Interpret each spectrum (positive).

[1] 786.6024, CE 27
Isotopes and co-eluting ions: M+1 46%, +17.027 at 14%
    [86.0960, 3]
    [124.9991, 2]
    [184.0721, 100] [C5H15NO4P+]
    [185.0755, 2]
    [786.5950, 1] [C44H85NO8P+ precursor]
-> Ion formula C44H85NO8P+; adduct and structure open. Class: Glycerophospholipids. Estimated probability 1.00. Observed at 822 s.

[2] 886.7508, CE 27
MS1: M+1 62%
    [81.0695, 31] [C6H9+]
    [95.0851, 38] [C7H11+]
    [109.1006, 26] [C8H13+]
    [277.2143, 64] [C18H29O2+]
    [573.4839, 47] [C37H65O4+]
    [575.4998, 100] [C37H67O4+]
    [589.4786, 92] [C37H65O5+]
    [599.4994, 38] [C39H67O4+]
    [601.5098, 42] [C39H69O4+]
    [613.4787, 64] [C39H65O5+]
-> Ion formula C55H100NO7+; adduct and structure open. Class: Glycerolipids. Estimated probability 0.95. Observed at 824 s.

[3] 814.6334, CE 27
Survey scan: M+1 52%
    [81.0695, 2]
    [86.0960, 3]
    [95.0851, 3]
    [109.1007, 2]
    [124.9991, 2]
    [184.0721, 100] [C5H15NO4P+]
    [197.0796, 17] [C10H13O4+]
    [517.4219, 6] [C33H57O4+]
    [519.4382, 3]
    [597.4845, 2]
-> C46H89NO8P+; most likely C46H88NO8P as [M+H]+. No structure assigned. Class: Glycerophospholipids. Estimated probability 0.93. Observed at 825 s.

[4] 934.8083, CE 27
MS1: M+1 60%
    [95.0851, 36] [C7H11+]
    [277.2145, 57] [C18H29O2+]
    [339.2873, 68] [C21H39O3+]
    [341.3027, 43] [C21H41O3+]
    [603.5306, 69] [C39H71O4+]
    [605.5464, 88] [C39H73O4+]
    [615.4954, 30]
    [617.5108, 44] [C39H69O5+]
    [633.5048, 65] [C39H69O6+]
    [635.5202, 100] [C39H71O6+]
-> Ion formula probably C57H108NO8+. Observed at 825 s.

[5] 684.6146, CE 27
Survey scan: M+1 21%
    [95.0850, 15] [C7H11+]
    [183.1732, 14] [C12H23O+]
    [383.3129, 61] [C23H43O4+]
    [411.3439, 80] [C25H47O4+]
    [439.3752, 61] [C27H51O4+]
    [467.4062, 100] [C29H55O4+]
    [495.4371, 15] [C31H59O4+]
    [523.4686, 15] [C33H63O4+]
    [551.4996, 13] [C35H67O4+]
    [579.5313, 27] [C37H71O4+]
-> C41H82NO6+; most likely C41H78O6 as [M+NH4]+. No structure assigned. Class: Glycerolipids. Estimated probability 0.96. Observed at 827 s.

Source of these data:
Species: Helicoverpa armigera
MS platform: Thermo Fusion Tribrid Orbitrap
Study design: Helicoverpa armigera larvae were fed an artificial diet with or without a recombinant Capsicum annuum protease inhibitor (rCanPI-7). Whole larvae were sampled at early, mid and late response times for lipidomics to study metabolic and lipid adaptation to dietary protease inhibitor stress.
Time: mid response (12-24 h)
Treatment: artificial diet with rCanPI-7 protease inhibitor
Material: whole larvae
Medium: artificial diet
Method: positive mode
Title: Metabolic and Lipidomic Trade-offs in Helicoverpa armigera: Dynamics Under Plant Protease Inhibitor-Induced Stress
